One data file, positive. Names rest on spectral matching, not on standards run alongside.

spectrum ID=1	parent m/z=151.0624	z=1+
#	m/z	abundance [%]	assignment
1	40.0182	10	C2H2N+
2	42.0334	76	C2H4N+
3	45.0334	10	C2H5O+
4	53.0141	7	C2HN2+ loss of C4H6N2O
5	54.0205	6
6	55.0288	100	C2H3N2+ loss of C4H4N2O
7	56.0120	4
8	65.0147	3
9	67.0284	25	C3H3N2+ loss of C3H4N2O
10	68.0130	7	C3H2NO+ loss of C3H5N3
11	69.0451	8	C3H5N2+ loss of C3H2N2O
12	82.0396	27	C3H4N3+ loss of C3H3NO
13	92.0248	8	C4H2N3+ loss of C2H5NO
14	94.0398	26	C4H4N3+ loss of C2H3NO
15	109.0726	3
16	110.0341	10	C4H4N3O+ loss of C2H3N
17	120.0179	4
//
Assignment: Likely formula C6H6N4O ([M+H]+, ion C6H7N4O+). Likely class: Imidazopyrimidines. It comes off at 7.7 min.
Chance of each structure for C6H6N4O [M+H]+: 1-Methylhypoxanthine, Cn1cnc2nc[nH]c2c1=O (34%) | 6-methoxy-9H-purine, COc1ncnc2[nH]cnc12 (5%) | 5-(1,3-diazet-2-yl)-3-methylimidazol-4-ol, Cn1cnc(C2=NC=N2)c1O (3%) | not listed (58%)

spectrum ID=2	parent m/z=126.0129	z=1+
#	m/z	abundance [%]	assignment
1	42.0324	4
2	43.0293	8
3	44.9791	100	CHS+ loss of C3H3N3
4	53.0391	6
5	55.0287	93	C2H3N2+ loss of C2HNS
6	56.9786	55	C2HS+ loss of C2H3N3
7	68.0372	14
8	71.9907	81	C2H2NS+ loss of C2H2N2
9	80.0494	5
10	82.0378	8
11	83.9901	74	C3H2NS+ loss of CH2N2
12	84.0797	4
13	99.0014	57	C3H3N2S+ loss of HCN
14	109.0751	10
15	126.0118	71	C4H4N3S+ (precursor)
//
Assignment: Likely formula C4H3N3S ([M+H]+, ion C4H4N3S+). Likely class: Azoles. It comes off at 7.3 min.
Chance of each structure for C4H3N3S [M+H]+: 2-amino-1,3-thiazole-4-carbonitrile, N#Cc1csc(N)n1 (7%) | 2-amino-1,3-thiazole-5-carbonitrile, N#Cc1cnc(N)s1 (4%) | not listed (89%)

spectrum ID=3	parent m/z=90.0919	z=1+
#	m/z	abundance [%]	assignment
1	42.0286	4
2	44.0498	3
3	45.0338	10	C2H5O+ loss of C2H7N
4	55.0538	30	C4H7+ loss of H2O + NH3
5	70.0648	14
6	72.0802	98	C4H10N+ loss of H2O
7	73.0640	7	C4H9O+ loss of NH3
8	90.0914	100	C4H12NO+ (precursor)
//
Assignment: Likely formula C4H11NO ([M+H]+, ion C4H12NO+). Likely class: Organonitrogen compounds. It comes off at 6.8 min.
Chance of each structure for C4H11NO [M+H]+: Dimethylethanolamine, CN(C)CCO (40%) | 4-Amino-1-butanol, NCCCCO (9%) | 3-aminobutan-2-ol, CC(N)C(C)O (4%) | not listed (47%)

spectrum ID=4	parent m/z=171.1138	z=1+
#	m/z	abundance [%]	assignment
1	41.0384	24	C3H5+
2	42.0332	34	C2H4N+
3	43.0182	19	C2H3O+
4	43.0541	11	C3H7+
5	55.0545	16	C4H7+
6	56.0491	14	C3H6N+
7	57.0572	100
8	58.0641	16	C3H8N+
9	68.0497	14	C4H6N+
10	69.0569	9
11	78.0410	3
12	80.0506	6
13	81.0442	4	C4H5N2+ loss of C4H10O2
14	82.0640	5
15	84.0808	20	C5H10N+ loss of C3H5NO2
16	85.0725	4
17	95.0600	16	C5H7N2+ loss of C3H8O2
18	97.0458	3
19	108.0816	10	C7H10N+ loss of CH5NO2
20	109.0754	7	C6H9N2+ loss of C2H6O2
21	111.0909	9	C6H11N2+ loss of C2H4O2
22	125.1061	33
//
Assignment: Likely formula C8H14N2O2 ([M+H]+, ion C8H15N2O2+). It comes off at 7.7 min.

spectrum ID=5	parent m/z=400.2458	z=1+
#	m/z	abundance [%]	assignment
1	145.0840	5
2	193.1335	13	C11H17N2O+
3	263.1756	9	C15H23N2O2+
4	291.1699	12	C16H23N2O3+
5	313.1759	18	C15H25N2O5+ loss of C4H9NO
6	358.8856	7
7	365.2077	100	C19H29N2O5+ loss of H2O + NH3
8	383.2186	27
//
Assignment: Likely formula C19H30N2O6 ([M+NH4]+, ion C19H34N3O6+). It comes off at 6.7 min.

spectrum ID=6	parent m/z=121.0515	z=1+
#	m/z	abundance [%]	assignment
1	40.0180	39	C2H2N+ loss of C3H3N3
2	43.0288	5
3	52.0180	22	C3H2N+ loss of C2H3N3
4	67.0292	100	C3H3N2+ loss of C2H2N2
5	94.0398	30	C4H4N3+ loss of HCN
6	121.0509	5	C5H5N4+ (precursor)
//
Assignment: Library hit: Purine; C5H4N4; [M+H]+; n1cnc2[nH]cnc2c1. Belongs to Imidazopyrimidines. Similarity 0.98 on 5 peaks. It comes off at 6.8 min.

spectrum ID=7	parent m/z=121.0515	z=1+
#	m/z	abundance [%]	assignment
1	43.0287	2
2	52.0176	3	C3H2N+ loss of C2H3N3
3	67.0290	11	C3H3N2+ loss of C2H2N2
4	94.0398	50	C4H4N3+ loss of HCN
5	121.0508	100	C5H5N4+ (precursor)
//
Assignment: Neutral formula C5H4N4 ([M+H]+); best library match Purine, SMILES [nH]1cnc2cncnc12. Class: Organoheterocyclic compounds > Imidazopyrimidines. It comes off at 7.4 min.

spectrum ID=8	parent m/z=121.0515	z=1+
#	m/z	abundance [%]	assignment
1	40.0178	34	C2H2N+ loss of C3H3N3
2	43.0291	4
3	52.0178	20	C3H2N+ loss of C2H3N3
4	67.0289	100	C3H3N2+ loss of C2H2N2
5	94.0397	25	C4H4N3+ loss of HCN
6	121.0510	4	C5H5N4+ (precursor)
//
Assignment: Purine, C5H4N4, [M+H]+, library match (level 2). SMILES c1ncc2nc[nH]c2n1. (Organoheterocyclic compounds / Imidazopyrimidines). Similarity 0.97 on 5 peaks. It comes off at 7.2 min.

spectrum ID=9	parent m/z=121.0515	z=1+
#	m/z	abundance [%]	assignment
1	43.0292	1
2	52.0179	3	C3H2N+ loss of C2H3N3
3	67.0291	12	C3H3N2+ loss of C2H2N2
4	94.0401	45	C4H4N3+ loss of HCN
5	121.0512	100	C5H5N4+ (precursor)
//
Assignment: Putatively Purine (C5H4N4, [M+H]+): c1ncc2nc[nH]c2n1. Belongs to Imidazopyrimidines. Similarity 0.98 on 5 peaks. It comes off at 6.8 min.

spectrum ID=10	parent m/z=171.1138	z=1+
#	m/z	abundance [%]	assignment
1	41.0379	14	C3H5+
2	42.0336	26	C2H4N+
3	43.0185	12	C2H3O+
4	53.0395	5	C4H5+
5	55.0182	4	C3H3O+
6	55.0540	6	C4H7+
7	56.0483	9
8	57.0574	100
9	58.0645	13	C3H8N+
10	65.0385	8	C5H5+
11	68.0492	6	C4H6N+
12	69.0569	4
13	82.0643	6	C5H8N+ loss of C3H7NO2
14	84.0644	5
15	84.0808	14	C5H10N+ loss of C3H5NO2
16	91.0550	6	C7H7+ loss of CH8N2O2
17	98.0927	4
18	102.0449	6
19	108.0804	9	C7H10N+ loss of CH5NO2
20	109.0756	19	C6H9N2+ loss of C2H6O2
21	110.0841	9
22	125.1089	8
//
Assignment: Likely formula C8H14N2O2 ([M+H]+, ion C8H15N2O2+). It comes off at 6.6 min.

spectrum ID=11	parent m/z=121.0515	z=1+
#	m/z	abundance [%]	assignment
1	43.0288	2
2	52.0182	3	C3H2N+ loss of C2H3N3
3	67.0289	11	C3H3N2+ loss of C2H2N2
4	94.0399	46	C4H4N3+ loss of HCN
5	121.0509	100	C5H5N4+ (precursor)
//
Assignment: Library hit: Purine; C5H4N4; [M+H]+; c1ncc2nc[nH]c2n1. Class: Imidazopyrimidines. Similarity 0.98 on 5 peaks. It comes off at 6.2 min.

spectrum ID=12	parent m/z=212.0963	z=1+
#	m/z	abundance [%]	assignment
1	41.0383	11	C3H5+
2	45.0334	6	C2H5O+
3	46.0645	4	C2H8N+
4	58.0649	12	C3H8N+
5	59.0485	9	C3H7O+
6	72.0805	28	C4H10N+
7	86.0949	1
8	88.0757	4	C4H10NO+
9	89.0599	1
10	90.0913	43	C4H12NO+
11	123.0109	37	C3H7O3S+ loss of C4H11NO
12	168.0685	16	C5H14NO3S+ loss of C2H4O
13	212.0952	100	C7H18NO4S+ (precursor)
//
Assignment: Ion formula C7H18NO4S+; adduct and structure open. Likely class: Organic sulfonic acids and derivatives. It comes off at 7.5 min.
Chance of each structure for C7H17NO4S [M+H]+: C[N+](C)(CCO)CCCS(=O)(=O)[O-] (30%) | not listed (70%)

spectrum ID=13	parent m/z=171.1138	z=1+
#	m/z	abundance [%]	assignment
1	57.0579	6
2	84.0804	3
3	108.0808	12	C7H10N+ loss of CH5NO2
4	125.1071	100	C7H13N2+ loss of CH2O2
5	126.0914	4
6	154.0868	4
7	171.1137	17	C8H15N2O2+ (precursor)
//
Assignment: Likely formula C8H14N2O2 ([M+H]+, ion C8H15N2O2+). Likely class: Carboxylic acids and derivatives. It comes off at 7.7 min.

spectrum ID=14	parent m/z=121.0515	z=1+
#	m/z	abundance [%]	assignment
1	40.0178	40	C2H2N+ loss of C3H3N3
2	52.0180	18	C3H2N+ loss of C2H3N3
3	67.0287	100	C3H3N2+ loss of C2H2N2
4	77.0131	3
5	94.0399	28	C4H4N3+ loss of HCN
6	121.0501	4	C5H5N4+ (precursor)
//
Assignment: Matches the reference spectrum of Purine. Formula C5H4N4, ion [M+H]+, structure c1ncc2nc[nH]c2n1. Belongs to Organoheterocyclic compounds / Imidazopyrimidines. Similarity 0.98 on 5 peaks. It comes off at 7.4 min.

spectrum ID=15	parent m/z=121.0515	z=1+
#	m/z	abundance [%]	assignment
1	40.0177	38	C2H2N+ loss of C3H3N3
2	43.0288	4
3	52.0180	18	C3H2N+ loss of C2H3N3
4	67.0290	100	C3H3N2+ loss of C2H2N2
5	94.0398	23	C4H4N3+ loss of HCN
6	121.0507	5	C5H5N4+ (precursor)
//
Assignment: [M+H]+, C5H4N4, c1ncc2nc[nH]c2n1, Purine [level 2] A positional isomer or stereoisomer could give the same spectrum. Belongs to Organoheterocyclic compounds / Imidazopyrimidines. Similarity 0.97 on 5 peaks. It comes off at 6.3 min.

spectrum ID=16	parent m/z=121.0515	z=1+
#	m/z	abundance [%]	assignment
1	40.0180	35	C2H2N+ loss of C3H3N3
2	43.0290	4
3	52.0180	20	C3H2N+ loss of C2H3N3
4	67.0292	100	C3H3N2+ loss of C2H2N2
5	77.0136	3
6	94.0401	26	C4H4N3+ loss of HCN
7	121.0506	3	C5H5N4+ (precursor)
//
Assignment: [M+H]+ of Purine (C5H4N4); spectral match. c1ncc2nc[nH]c2n1. Compound class: Imidazopyrimidines. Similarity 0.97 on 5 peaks. It comes off at 6.7 min.

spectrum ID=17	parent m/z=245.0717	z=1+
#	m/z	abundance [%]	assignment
1	42.0338	43	C2H4N+
2	44.0493	9	C2H6N+
3	44.9792	46	CHS+
4	45.0334	23	C2H5O+
5	55.0288	48	C2H3N2+
6	56.9794	6	C2HS+
7	60.0437	5	C2H6NO+
8	68.0365	7
9	70.0287	81	C3H4NO+
10	71.9902	63	C2H2NS+
11	72.9976	5
12	83.9903	29	C3H2NS+
13	88.0388	3
14	97.9936	11	C3H2N2S+•
15	99.0014	47	C3H3N2S+
16	125.0040	64	C4H3N3S+•
17	126.0122	100	C4H4N3S+
18	126.9978	4
//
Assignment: Likely formula C8H12N4O3S ([M+H]+, ion C8H13N4O3S+). It comes off at 6.4 min.
Chance of each structure for C8H12N4O3S [M+H]+: CON=C(C(=O)NCCO)c1csc(N)n1 (46%) | not listed (54%)

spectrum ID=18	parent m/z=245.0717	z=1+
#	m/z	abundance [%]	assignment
1	42.0337	59	C2H4N+
2	43.0290	5
3	44.0489	7	C2H6N+
4	44.9790	56	CHS+
5	45.0332	21	C2H5O+
6	55.0289	64	C2H3N2+
7	55.0530	3
8	56.9790	10	C2HS+
9	60.0452	6	C2H6NO+
10	68.0360	7
11	70.0284	72	C3H4NO+
12	71.9904	68	C2H2NS+
13	82.9806	3
14	83.9899	37	C3H2NS+
15	88.0396	6	C3H6NO2+
16	97.9936	16	C3H2N2S+•
17	99.0008	62	C3H3N2S+
18	125.0038	71	C4H3N3S+•
19	126.0121	100	C4H4N3S+
//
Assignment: Likely formula C8H12N4O3S ([M+H]+, ion C8H13N4O3S+). It comes off at 6.9 min.
Chance of each structure for C8H12N4O3S [M+H]+: CON=C(C(=O)NCCO)c1csc(N)n1 (46%) | not listed (54%)

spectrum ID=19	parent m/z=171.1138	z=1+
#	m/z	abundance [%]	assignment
1	41.0387	12	C3H5+
2	42.0334	41	C2H4N+
3	43.0541	5	C3H7+
4	55.0545	7	C4H7+
5	57.0570	100
6	58.0642	18	C3H8N+
7	65.0383	6	C5H5+
8	67.0408	8
9	68.0493	15	C4H6N+
10	69.0586	5
11	70.0645	10	C4H8N+
12	80.0470	5
13	82.0638	7
14	84.0796	5
15	92.0494	5	C6H6N+ loss of C2H9NO2
16	94.0646	9	C6H8N+ loss of C2H7NO2
17	95.0600	6	C5H7N2+ loss of C3H8O2
18	98.0955	7	C6H12N+ loss of C2H3NO2
19	109.0752	20	C6H9N2+ loss of C2H6O2
20	110.0824	12
21	111.0918	8	C6H11N2+ loss of C2H4O2
22	125.1072	13	C7H13N2+ loss of CH2O2
//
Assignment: Likely formula C8H14N2O2 ([M+H]+, ion C8H15N2O2+). It comes off at 6.1 min.

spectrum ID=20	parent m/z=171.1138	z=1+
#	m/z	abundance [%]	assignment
1	41.0378	11	C3H5+
2	42.0337	34	C2H4N+
3	43.0176	7	C2H3O+
4	55.0542	9	C4H7+
5	56.0495	14	C3H6N+
6	57.0573	100
7	58.0650	14	C3H8N+
8	67.0541	6	C5H7+
9	68.0488	12	C4H6N+
10	69.0556	5
11	72.0442	6	C3H6NO+ loss of C5H9NO
12	79.0544	6	C6H7+ loss of C2H8N2O2
13	80.0500	8	C5H6N+ loss of C3H9NO2
14	84.0807	15	C5H10N+ loss of C3H5NO2
15	93.0592	7
16	94.0650	9	C6H8N+ loss of C2H7NO2
17	95.0592	5
18	96.0679	5
19	108.0805	22	C7H10N+ loss of CH5NO2
20	109.0755	15	C6H9N2+ loss of C2H6O2
21	111.0918	11	C6H11N2+ loss of C2H4O2
22	125.1074	7	C7H13N2+ loss of CH2O2
//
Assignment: Likely formula C8H14N2O2 ([M+H]+, ion C8H15N2O2+). It comes off at 7.7 min.

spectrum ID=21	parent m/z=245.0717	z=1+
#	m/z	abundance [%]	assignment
1	42.0337	49	C2H4N+
2	43.0288	3
3	44.0490	6	C2H6N+
4	44.9790	51	CHS+
5	45.0333	11	C2H5O+
6	55.0289	51	C2H3N2+
7	56.9783	6	C2HS+
8	60.0448	3
9	68.0365	5
10	70.0286	75	C3H4NO+
11	70.0655	5	C4H8N+
12	71.9900	47	C2H2NS+
13	83.9901	33	C3H2NS+
14	88.0387	7	C3H6NO2+
15	97.9934	10	C3H2N2S+•
16	99.0013	66	C3H3N2S+
17	125.0041	66	C4H3N3S+•
18	126.0119	100	C4H4N3S+
19	126.9980	3
//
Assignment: Likely formula C8H12N4O3S ([M+H]+, ion C8H13N4O3S+). It comes off at 6.3 min.
Chance of each structure for C8H12N4O3S [M+H]+: CON=C(C(=O)NCCO)c1csc(N)n1 (46%) | not listed (54%)

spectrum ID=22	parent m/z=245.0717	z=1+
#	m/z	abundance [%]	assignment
1	42.0336	48	C2H4N+
2	44.0489	5	C2H6N+
3	44.9792	60	CHS+
4	45.0332	22	C2H5O+
5	55.0288	59	C2H3N2+
6	56.9791	4	C2HS+
7	60.0436	9	C2H6NO+
8	68.0356	4
9	70.0287	82	C3H4NO+
10	70.0657	4
11	70.9818	4
12	71.9901	55	C2H2NS+
13	72.9984	3
14	82.9819	3
15	83.9901	28	C3H2NS+
16	88.0391	4
17	97.9940	9
18	99.0010	61	C3H3N2S+
19	100.0078	4
20	125.0041	65	C4H3N3S+•
21	126.0121	100	C4H4N3S+
//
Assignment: Likely formula C8H12N4O3S ([M+H]+, ion C8H13N4O3S+). It comes off at 6.9 min.
Chance of each structure for C8H12N4O3S [M+H]+: CON=C(C(=O)NCCO)c1csc(N)n1 (46%) | not listed (54%)

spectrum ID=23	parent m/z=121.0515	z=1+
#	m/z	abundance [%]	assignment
1	43.0292	2
2	52.0181	4	C3H2N+ loss of C2H3N3
3	67.0293	12	C3H3N2+ loss of C2H2N2
4	94.0402	48	C4H4N3+ loss of HCN
5	121.0512	100	C5H5N4+ (precursor)
//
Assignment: C5H4N4, seen as [M+H]+. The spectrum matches Purine, [nH]1cnc2cncnc12 (MSI level 2). Compound class: Imidazopyrimidines. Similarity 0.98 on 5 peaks. It comes off at 6.7 min.

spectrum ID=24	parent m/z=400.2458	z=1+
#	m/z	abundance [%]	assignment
1	145.0841	3
2	193.1342	13	C11H17N2O+
3	263.1753	7	C15H23N2O2+
4	291.1705	11	C16H23N2O3+
5	295.1666	5
6	313.1770	15
7	358.8862	10
8	365.2070	100	C19H29N2O5+ loss of H2O + NH3
9	366.2098	4
10	382.1582	3
11	383.2180	37	C19H31N2O6+ loss of NH3
12	400.2411	5	C19H34N3O6+ (precursor)
//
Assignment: Likely formula C19H30N2O6 ([M+NH4]+, ion C19H34N3O6+). It comes off at 6.8 min.

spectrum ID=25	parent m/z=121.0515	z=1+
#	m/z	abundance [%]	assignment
1	40.0177	36	C2H2N+ loss of C3H3N3
2	52.0178	18	C3H2N+ loss of C2H3N3
3	67.0290	100	C3H3N2+ loss of C2H2N2
4	94.0399	27	C4H4N3+ loss of HCN
5	121.0503	4	C5H5N4+ (precursor)
//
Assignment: C5H4N4, seen as [M+H]+. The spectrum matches Purine, c1ncc2nc[nH]c2n1 (MSI level 2). Class: Imidazopyrimidines. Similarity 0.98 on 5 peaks. It comes off at 6.2 min.

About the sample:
Sample origin: Mus musculus
MS platform: Agilent 6545 series quadrupole
Preparation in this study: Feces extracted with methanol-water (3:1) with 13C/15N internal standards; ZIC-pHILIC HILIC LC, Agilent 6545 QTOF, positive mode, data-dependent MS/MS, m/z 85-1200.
Material: feces
Time: day 6
Mouse group: C
Strain: C57BL/6
Study: Microbe-metabolite associations linked to the rebounding murine gut microbiome post-colonization with vancomycin resistant Enterococcus faecium
MassIVE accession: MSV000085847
